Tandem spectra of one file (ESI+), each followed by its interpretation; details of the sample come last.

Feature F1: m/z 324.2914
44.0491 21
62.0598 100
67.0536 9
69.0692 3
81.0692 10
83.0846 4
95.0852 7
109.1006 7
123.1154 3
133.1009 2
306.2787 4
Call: [M+H]+ of NAE 18:2, C20H37NO2. Estimated probability 0.96. tR 224 s.
Peak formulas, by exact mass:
44.0491 C2H6N+
62.0598 C2H8NO+
67.0536 C5H7+
81.0692 C6H9+
83.0846 C6H11+
95.0852 C7H11+
109.1006 C8H13+
306.2787 C20H36NO+ (H2O lost)

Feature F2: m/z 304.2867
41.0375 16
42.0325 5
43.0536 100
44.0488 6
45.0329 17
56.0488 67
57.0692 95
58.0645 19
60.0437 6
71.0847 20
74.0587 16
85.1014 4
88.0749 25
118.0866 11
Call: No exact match. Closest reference: 2,2'-(Tetradecylimino)diethanol, CCCCCCCCCCCCCCN(CCO)CCO ([M+H]+ 302.3054), shifted by +1.9793 (+O -CH2). Formula C17H37NO3, [M+H]+. Treat the relationship as a lead only. tR 244 s.
Peak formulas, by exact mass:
41.0375 C3H5+
43.0536 C3H7+
44.0488 C2H6N+
45.0329 C2H5O+
56.0488 C3H6N+
57.0692 C4H9+
58.0645 C3H8N+
60.0437 C2H6NO+
71.0847 C5H11+
85.1014 C6H13+
88.0749 C4H10NO+

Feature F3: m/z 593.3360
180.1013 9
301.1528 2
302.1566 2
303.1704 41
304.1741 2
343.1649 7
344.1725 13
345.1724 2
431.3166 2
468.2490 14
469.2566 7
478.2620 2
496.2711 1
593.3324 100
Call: Likely formula C33H44N4O6 ([M+H]+, ion C33H45N4O6+). Class: Tetrapyrroles and derivatives. Estimated probability 0.94. tR 249 s.
Peak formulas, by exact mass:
180.1013 C10H14NO2+
301.1528 C17H21N2O3+
303.1704 C17H23N2O3+
343.1649 C19H23N2O4+
344.1725 C19H24N2O4+•
468.2490 C26H34N3O5+
469.2566 C28H37O6+
593.3324 C33H45N4O6+ precursor
Structure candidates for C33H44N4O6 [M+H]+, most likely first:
Urobilinogen, CCC1=C(C)C(Cc2[nH]c(Cc3[nH]c(CC4NC(=O)C(C)=C4CC)c(C)c3CCC(=O)O)c(CCC(=O)O)c2C)NC1=O: 0.62
CCC1=C(C)C(Cc2[nH]c(Cc3[nH]c(CC4NC(=O)C(CC)=C4C)c(C)c3CCC(=O)O)c(CCC(=O)O)c2C)NC1=O: 0.06
none of these: 0.32

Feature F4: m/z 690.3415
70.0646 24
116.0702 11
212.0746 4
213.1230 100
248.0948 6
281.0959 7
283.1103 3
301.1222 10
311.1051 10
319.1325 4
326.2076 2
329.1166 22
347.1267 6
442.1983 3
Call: Ion formula C30H52N5O11S+; adduct and structure open. Estimated probability 0.91. tR 268 s.
Peak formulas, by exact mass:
70.0646 C4H8N+
116.0702 C5H10NO2+
213.1230 C10H17N2O3+
248.0948 C10H18NO4S+

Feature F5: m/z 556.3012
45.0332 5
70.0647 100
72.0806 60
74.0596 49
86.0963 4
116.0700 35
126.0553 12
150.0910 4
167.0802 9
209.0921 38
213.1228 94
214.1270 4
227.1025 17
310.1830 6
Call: Likely formula C25H41N5O9 ([M+H]+, ion C25H42N5O9+). Estimated probability 0.97. tR 269 s.
Peak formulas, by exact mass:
45.0332 C2H5O+
70.0647 C4H8N+
72.0806 C4H10N+
74.0596 C3H8NO+
86.0963 C5H12N+
116.0700 C5H10NO2+
126.0553 C6H8NO2+
150.0910 C9H12NO+
209.0921 C10H13N2O3+
213.1228 C10H17N2O3+
227.1025 C10H15N2O4+
Structure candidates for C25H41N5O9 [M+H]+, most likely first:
CC(=O)NC(C(=O)NC(C(=O)NC(C(=O)N1CCCC1C(=O)N1CCCC1C(=O)O)C(C)C)C(C)O)C(C)O (in silico): 0.20
none of these: 0.80

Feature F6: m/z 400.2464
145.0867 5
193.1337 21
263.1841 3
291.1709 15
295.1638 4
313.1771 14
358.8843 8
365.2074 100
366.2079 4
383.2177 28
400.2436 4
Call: Likely formula C19H30N2O6 ([M+NH4]+, ion C19H34N3O6+). Estimated probability 0.92. tR 405 s.
Peak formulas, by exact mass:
145.0867 C7H13O3+
193.1337 C11H17N2O+
291.1709 C16H23N2O3+
313.1771 C18H23N3O2+•
365.2074 C19H29N2O5+ (H2O + NH3 lost)
383.2177 C19H31N2O6+ (NH3 lost)
400.2436 C19H34N3O6+ precursor

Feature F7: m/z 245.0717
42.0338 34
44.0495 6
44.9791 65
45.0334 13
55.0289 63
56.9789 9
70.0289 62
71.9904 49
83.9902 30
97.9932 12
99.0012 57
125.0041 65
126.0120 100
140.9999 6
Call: Likely formula C8H12N4O3S ([M+H]+, ion C8H13N4O3S+). Estimated probability 0.95. tR 409 s.
Peak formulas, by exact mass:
42.0338 C2H4N+
44.0495 C2H6N+
44.9791 CHS+
45.0334 C2H5O+
55.0289 C2H3N2+
56.9789 C2HS+
70.0289 C3H4NO+
71.9904 C2H2NS+
83.9902 C3H2NS+
97.9932 C3H2N2S+•
99.0012 C3H3N2S+
125.0041 C4H3N3S+•
126.0120 C4H4N3S+
140.9999 C6H5O2S+
Structure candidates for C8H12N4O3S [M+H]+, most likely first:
CON=C(C(=O)NCCO)c1csc(N)n1: 0.46
none of these: 0.54

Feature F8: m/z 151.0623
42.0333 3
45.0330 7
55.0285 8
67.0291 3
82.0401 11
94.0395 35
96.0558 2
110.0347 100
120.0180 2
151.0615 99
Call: Ion formula C6H7N4O+; adduct and structure open. Estimated probability 1.00. tR 467 s.
Peak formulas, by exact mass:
45.0330 C2H5O+
55.0285 C2H3N2+ (C4H4N2O lost)
82.0401 C3H4N3+ (C3H3NO lost)
94.0395 C4H4N3+ (C2H3NO lost)
110.0347 C4H4N3O+ (C2H3N lost)
151.0615 C6H7N4O+ precursor

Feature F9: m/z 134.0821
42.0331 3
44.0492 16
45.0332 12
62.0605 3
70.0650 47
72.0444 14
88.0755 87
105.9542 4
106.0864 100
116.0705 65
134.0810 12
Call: N,N-Bis(2-hydroxyethyl)formamide, C5H11NO3, [M+H]+, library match (level 2). SMILES O=CN(CCO)CCO. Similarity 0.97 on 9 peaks. tR 470 s.
Peak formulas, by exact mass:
42.0331 C2H4N+ (C3H8O3 lost)
44.0492 C2H6N+ (C3H6O3 lost)
45.0332 C2H5O+ (C3H7NO2 lost)
62.0605 C2H8NO+ (C3H4O2 lost)
70.0650 C4H8N+ (CH2O2 + H2O lost)
72.0444 C3H6NO+ (C2H6O2 lost)
88.0755 C4H10NO+ (CH2O2 lost)
106.0864 C4H12NO2+ (CO lost)
116.0705 C5H10NO2+ (H2O lost)
134.0810 C5H12NO3+ precursor

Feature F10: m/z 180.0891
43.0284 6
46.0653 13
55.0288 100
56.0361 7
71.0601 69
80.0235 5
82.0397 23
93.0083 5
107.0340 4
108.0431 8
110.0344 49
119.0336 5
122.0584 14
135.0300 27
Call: Likely formula C7H9N5O ([M+H]+, ion C7H10N5O+). Class: Imidazopyrimidines. Estimated probability 1.00. tR 473 s.
Peak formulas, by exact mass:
55.0288 C2H3N2+
71.0601 C3H7N2+
80.0235 C3H2N3+
82.0397 C3H4N3+ (C4H6N2O lost)
93.0083 C4HN2O+ (C3H9N3 lost)
110.0344 C4H4N3O+ (C3H6N2 lost)
122.0584 C5H6N4+•
135.0300 C5H3N4O+ (C2H7N lost)
Structure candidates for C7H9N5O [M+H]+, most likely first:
CN(C)c1nc2nc[nH]c2c(=O)[nH]1: 0.56
8-(dimethylamino)-3,7-dihydropurin-2-one, CN(C)c1nc2[nH]c(=O)ncc2[nH]1: 0.04
none of these: 0.40

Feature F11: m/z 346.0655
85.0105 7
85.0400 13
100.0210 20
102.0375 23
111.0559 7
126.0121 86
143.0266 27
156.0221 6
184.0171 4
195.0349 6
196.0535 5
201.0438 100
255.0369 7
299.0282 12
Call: Likely formula C11H15N5O4S2 ([M+H]+, ion C11H16N5O4S2+). Estimated probability 0.96. tR 482 s.
Peak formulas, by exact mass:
85.0105 C4H5S+
85.0400 C3H5N2O+
100.0210 C4H6NS+
102.0375 C4H8NS+
111.0559 C5H7N2O+
126.0121 C4H4N3S+
143.0266 C5H7N2OS+
156.0221 C5H6N3OS+
196.0535 C8H10N3OS+
201.0438 C6H9N4O2S+
255.0369 C9H11N4OS2+ (C2H5NO3 lost)
Structure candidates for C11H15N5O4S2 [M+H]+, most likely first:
CON=C(C(=O)NCC1NC(C(=O)O)CS1)c1csc(N)n1 (in silico): 0.18
none of these: 0.82

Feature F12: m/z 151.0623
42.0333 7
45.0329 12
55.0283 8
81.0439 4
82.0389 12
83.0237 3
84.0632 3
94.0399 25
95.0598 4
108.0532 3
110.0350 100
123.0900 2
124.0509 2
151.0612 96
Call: Ion formula C6H7N4O+; adduct and structure open. Estimated probability 1.00. tR 514 s.
Peak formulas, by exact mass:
42.0333 C2H4N+
45.0329 C2H5O+
55.0283 C2H3N2+ (C4H4N2O lost)
81.0439 C4H5N2+ (C2H2N2O lost)
82.0389 C3H4N3+ (C3H3NO lost)
94.0399 C4H4N3+ (C2H3NO lost)
95.0598 C5H7N2+ (CN2O lost)
110.0350 C4H4N3O+ (C2H3N lost)
151.0612 C6H7N4O+ precursor

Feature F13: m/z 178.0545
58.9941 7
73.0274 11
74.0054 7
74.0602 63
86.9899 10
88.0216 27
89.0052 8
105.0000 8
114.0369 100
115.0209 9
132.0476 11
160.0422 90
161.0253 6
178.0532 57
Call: Likely formula C6H11NO3S ([M+H]+, ion C6H12NO3S+). Estimated probability 0.92. tR 537 s.
Peak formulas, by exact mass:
58.9941 C2H3S+
73.0274 C3H5O2+
74.0054 C2H4NS+
74.0602 C3H8NO+
86.9899 C3H3OS+ (C3H9NO2 lost)
88.0216 C3H6NS+ (C3H6O3 lost)
89.0052 C3H5OS+ (C3H7NO2 lost)
105.0000 C3H5O2S+ (C3H7NO lost)
114.0369 C5H8NS+ (CH2O2 + H2O lost)
115.0209 C5H7OS+ (CH5NO2 lost)
132.0476 C5H10NOS+ (CH2O2 lost)
160.0422 C6H10NO2S+ (H2O lost)
178.0532 C6H12NO3S+ precursor
Structure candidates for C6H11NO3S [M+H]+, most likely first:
2-(2-hydroxyethyl)-1,3-thiazolidine-4-carboxylic acid, O=C(O)C1CSC(CCO)N1: 0.19
CC(O)C1NC(C(=O)O)CS1 (in silico): 0.11
none of these: 0.70

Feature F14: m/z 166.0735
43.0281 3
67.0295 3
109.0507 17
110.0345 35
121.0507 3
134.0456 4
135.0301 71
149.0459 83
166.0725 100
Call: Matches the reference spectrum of 1-Methylguanine. Formula C6H7N5O, ion [M+H]+, structure c12nc(N)n(C)c(=O)c1nc[nH]2. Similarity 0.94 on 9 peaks. tR 597 s.
Peak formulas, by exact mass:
67.0295 C3H3N2+ (C3H5N3O lost)
109.0507 C4H5N4+ (C2H3NO lost)
110.0345 C4H4N3O+ (C2H4N2 lost)
121.0507 C5H5N4+ (CH3NO lost)
134.0456 C5H4N5+ (CH4O lost)
135.0301 C5H3N4O+ (CH5N lost)
149.0459 C6H5N4O+ (NH3 lost)
166.0725 C6H8N5O+ precursor

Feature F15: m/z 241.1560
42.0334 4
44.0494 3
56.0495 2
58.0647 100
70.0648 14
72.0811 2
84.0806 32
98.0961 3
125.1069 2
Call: Ion formula C12H21N2O3+; adduct and structure open. Estimated probability 1.00. tR 624 s.
Peak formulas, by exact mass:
42.0334 C2H4N+
58.0647 C3H8N+
70.0648 C4H8N+
84.0806 C5H10N+
Structure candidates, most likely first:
N,N-dimethyl-prolyl-proline, C[N+]1(C)CCCC1C(=O)N1CCCC1C(=O)O as [M]+: 0.30
CN(C)CCC=CC(=O)N1CCCC1C(=O)O as [M+H]+ (in silico): 0.03
none of these: 0.67

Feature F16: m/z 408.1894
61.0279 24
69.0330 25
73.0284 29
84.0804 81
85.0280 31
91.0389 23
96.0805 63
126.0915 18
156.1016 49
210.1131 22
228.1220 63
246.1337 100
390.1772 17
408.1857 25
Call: Ion formula C17H30NO10+; adduct and structure open. Class: Organooxygen compounds. Estimated probability 0.95. tR 662 s.
Peak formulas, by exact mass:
61.0279 C2H5O2+
69.0330 C4H5O+
73.0284 C3H5O2+
84.0804 C5H10N+
85.0280 C4H5O2+
91.0389 C3H7O3+
96.0805 C6H10N+
126.0915 C7H12NO+
156.1016 C8H14NO2+
228.1220 C11H18NO4+
246.1337 C11H20NO5+
408.1857 C17H30NO10+ precursor

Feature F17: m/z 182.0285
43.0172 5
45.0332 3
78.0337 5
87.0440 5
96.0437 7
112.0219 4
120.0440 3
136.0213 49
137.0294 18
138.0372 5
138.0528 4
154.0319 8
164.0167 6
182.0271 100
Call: Ion formula C8H8NO2S+; adduct and structure open. Estimated probability 0.99. tR 692 s.
Peak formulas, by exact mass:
43.0172 C2H3O+
45.0332 C2H5O+
78.0337 C5H4N+
96.0437 C5H6NO+ (C3H2OS lost)
112.0219 C5H6NS+ (C3H2O2 lost)
120.0440 C7H6NO+ (CH2OS lost)
136.0213 C7H6NS+ (CH2O2 lost)
137.0294 C7H7NS+•
138.0372 C7H8NS+ (CO2 lost)
154.0319 C7H8NOS+ (CO lost)
164.0167 C8H6NOS+ (H2O lost)
182.0271 C8H8NO2S+ precursor
Structure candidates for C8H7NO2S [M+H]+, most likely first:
[1,3]thiazolo[3,2-a]pyridine-8a-carboxylic acid, O=C(O)C12C=CC=CN1C=CS2: 0.08
O=C(O)C1CSc2ncccc21 (in silico): 0.05
O=C([O-])C1CSc2cccc[n+]21 (in silico): 0.04
none of these: 0.83

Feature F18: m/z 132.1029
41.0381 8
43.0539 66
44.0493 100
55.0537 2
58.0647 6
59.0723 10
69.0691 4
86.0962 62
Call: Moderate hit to Leucine, CC(C)CC(N)C(=O)O; C6H13NO2 as [M+H]+. The formula is firmer than the structure. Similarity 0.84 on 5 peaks. tR 702 s.
Peak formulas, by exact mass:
41.0381 C3H5+ (C3H9NO2 lost)
43.0539 C3H7+ (C3H7NO2 lost)
44.0493 C2H6N+ (C4H8O2 lost)
69.0691 C5H9+ (CH5NO2 lost)
86.0962 C5H12N+ (CH2O2 lost)

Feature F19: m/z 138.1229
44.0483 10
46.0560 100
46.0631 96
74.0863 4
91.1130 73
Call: No annotation. tR 711 s.

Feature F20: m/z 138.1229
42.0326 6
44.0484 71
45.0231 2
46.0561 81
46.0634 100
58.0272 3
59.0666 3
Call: No confident match or formula. tR 711 s.

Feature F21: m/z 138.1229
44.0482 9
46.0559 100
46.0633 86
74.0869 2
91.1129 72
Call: No confident match or formula. tR 714 s.

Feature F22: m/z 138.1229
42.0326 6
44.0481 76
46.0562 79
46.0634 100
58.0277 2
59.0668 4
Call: Unknown. tR 715 s.

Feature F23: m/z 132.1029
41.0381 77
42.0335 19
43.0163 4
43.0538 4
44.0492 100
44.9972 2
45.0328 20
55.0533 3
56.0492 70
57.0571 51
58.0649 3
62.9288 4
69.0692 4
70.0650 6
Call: Likely formula C6H13NO2 ([M+H]+, ion C6H14NO2+). Estimated probability 0.99. tR 742 s.
Peak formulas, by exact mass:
41.0381 C3H5+ (C3H9NO2 lost)
42.0335 C2H4N+ (C4H10O2 lost)
43.0538 C3H7+ (C3H7NO2 lost)
44.0492 C2H6N+ (C4H8O2 lost)
45.0328 C2H5O+ (C4H9NO lost)
56.0492 C3H6N+ (C3H8O2 lost)
70.0650 C4H8N+ (C2H6O2 lost)
Structure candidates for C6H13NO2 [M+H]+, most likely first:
Leucine, CC(C)CC(N)C(=O)O: 0.40
Isoleucine, CCC(C)C(N)C(=O)O: 0.20
none of these: 0.40

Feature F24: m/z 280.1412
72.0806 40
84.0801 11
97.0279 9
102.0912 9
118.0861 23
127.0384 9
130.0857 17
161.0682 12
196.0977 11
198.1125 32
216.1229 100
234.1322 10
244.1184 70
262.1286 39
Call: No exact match. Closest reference: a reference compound, CC(C)(C)C(N)C(=O)OCC(=O)C(O)C(O)C(O)CO ([M+H]+ 294.1547), shifted by -14.0157 (-CH2). Ion C11H22NO7+, neutral C11H21NO7. Probably one CH2 fewer (demethylated form or lower homolog); the site is not known. The scaffold is a hypothesis. tR 751 s.
Peak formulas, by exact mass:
72.0806 C4H10N+
84.0801 C5H10N+
97.0279 C5H5O2+
102.0912 C5H12NO+
118.0861 C5H12NO2+
130.0857 C6H12NO2+
198.1125 C10H16NO3+ (CH6O4 lost)
216.1229 C10H18NO4+ (CH2O2 + H2O lost)
234.1322 C10H20NO5+ (CH2O2 lost)
244.1184 C11H18NO5+ (2 H2O lost)
262.1286 C11H20NO6+ (H2O lost)

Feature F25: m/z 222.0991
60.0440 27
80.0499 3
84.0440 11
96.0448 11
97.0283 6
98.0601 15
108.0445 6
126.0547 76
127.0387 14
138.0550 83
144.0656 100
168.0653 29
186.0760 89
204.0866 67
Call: Neutral formula C8H15NO6 ([M+H]+); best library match N-acetylglucosamine, SMILES CC(=O)NC1C(O)OC(CO)C(O)C1O. The isomer N-Acetyl-D-Mannosamine (CC(=O)NC(C=O)C(O)C(O)C(O)CO) fits about as well. tR 779 s.
Peak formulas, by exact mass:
60.0440 C2H6NO+
80.0499 C5H6N+
84.0440 C4H6NO+
96.0448 C5H6NO+
97.0283 C5H5O2+
98.0601 C5H8NO+
108.0445 C6H6NO+
126.0547 C6H8NO2+ (C2H8O4 lost)
127.0387 C6H7O3+ (C2H9NO3 lost)
138.0550 C7H8NO2+ (CH8O4 lost)
144.0656 C6H10NO3+ (C2H6O3 lost)
168.0653 C8H10NO3+ (3 H2O lost)
186.0760 C8H12NO4+ (2 H2O lost)
204.0866 C8H14NO5+ (H2O lost)

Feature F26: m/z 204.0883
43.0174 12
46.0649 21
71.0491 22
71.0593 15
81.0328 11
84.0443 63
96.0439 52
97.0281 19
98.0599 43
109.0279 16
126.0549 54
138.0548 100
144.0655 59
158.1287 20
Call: Level 2: N-acetylglucosamine | C8H15NO6 | [M+H-H2O]+ | CC(=O)NC1C(O)OC(CO)C(O)C1O The isomer N-Acetyl-D-Mannosamine (CC(=O)NC(C=O)C(O)C(O)C(O)CO) fits about as well. tR 793 s.
Peak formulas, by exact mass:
43.0174 C2H3O+
71.0491 C4H7O+
81.0328 C5H5O+
84.0443 C4H6NO+
96.0439 C5H6NO+
97.0281 C5H5O2+
98.0599 C5H8NO+
109.0279 C6H5O2+ (C2H9NO3 lost)
126.0549 C6H8NO2+ (C2H6O3 lost)
138.0548 C7H8NO2+ (CH6O3 lost)
144.0655 C6H10NO3+ (C2H4O2 lost)

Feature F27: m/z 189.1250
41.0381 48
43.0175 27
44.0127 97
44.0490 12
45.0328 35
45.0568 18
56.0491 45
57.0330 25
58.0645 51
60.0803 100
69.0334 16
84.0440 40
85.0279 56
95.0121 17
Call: Ion formula C8H17N2O3+; adduct and structure open. Estimated probability 1.00. tR 800 s.
Peak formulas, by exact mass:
41.0381 C3H5+
43.0175 C2H3O+
44.0127 CH2NO+
44.0490 C2H6N+
45.0328 C2H5O+
56.0491 C3H6N+
57.0330 C3H5O+
58.0645 C3H8N+
60.0803 C3H10N+
69.0334 C4H5O+
84.0440 C4H6NO+
85.0279 C4H5O2+
95.0121 C5H3O2+ (C3H14N2O lost)
Structure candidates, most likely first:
DIBOA tetrahexose, C[N+](C)(C)C(CCC(N)=O)C(=O)[O-] as [M]+: 0.09
C[N+](C)(C)CC(CC(N)=O)C(=O)O as [M]+ (in silico): 0.05
none of these: 0.86

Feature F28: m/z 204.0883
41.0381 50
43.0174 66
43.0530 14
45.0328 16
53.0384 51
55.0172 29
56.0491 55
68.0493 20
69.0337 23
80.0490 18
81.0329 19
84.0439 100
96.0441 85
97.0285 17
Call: Ion formula C8H14NO5+; adduct and structure open. Estimated probability 1.00. tR 826 s.
Peak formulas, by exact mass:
41.0381 C3H5+
43.0174 C2H3O+
45.0328 C2H5O+
53.0384 C4H5+
55.0172 C3H3O+
56.0491 C3H6N+
68.0493 C4H6N+
69.0337 C4H5O+
80.0490 C5H6N+
81.0329 C5H5O+
84.0439 C4H6NO+
96.0441 C5H6NO+
97.0285 C5H5O2+
Structure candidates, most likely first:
N-Acetyl-D-Mannosamine, CC(=O)NC(C=O)C(O)C(O)C(O)CO as [M+H-H2O]+: 0.20
N-acetylglucosamine, CC(=O)NC1C(O)OC(CO)C(O)C1O as [M+H-H2O]+: 0.15
CC(=O)NC1C2OCC(O2)C(O)C1O as [M+H]+: 0.09
CC1=NC2C(O1)OC(CO)C(O)C2O as [M+H]+: 0.06
none of these: 0.50

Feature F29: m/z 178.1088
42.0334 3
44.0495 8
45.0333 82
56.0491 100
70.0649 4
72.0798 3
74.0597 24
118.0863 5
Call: Ion formula C7H16NO4+; adduct and structure open. Estimated probability 1.00. tR 827 s.
Peak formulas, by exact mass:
44.0495 C2H6N+
45.0333 C2H5O+
56.0491 C3H6N+
74.0597 C3H8NO+
118.0863 C5H12NO2+ (C2H4O2 lost)

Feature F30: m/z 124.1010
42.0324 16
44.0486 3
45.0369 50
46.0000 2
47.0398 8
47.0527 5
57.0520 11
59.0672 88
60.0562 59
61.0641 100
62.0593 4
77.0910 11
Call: Not annotated. tR 830 s.

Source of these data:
Organism: Mus musculus
Instrument: Agilent 6545 series quadrupole
Mouse group: B
Material: feces
Time: day 6
Strain: C57BL/6
Dataset: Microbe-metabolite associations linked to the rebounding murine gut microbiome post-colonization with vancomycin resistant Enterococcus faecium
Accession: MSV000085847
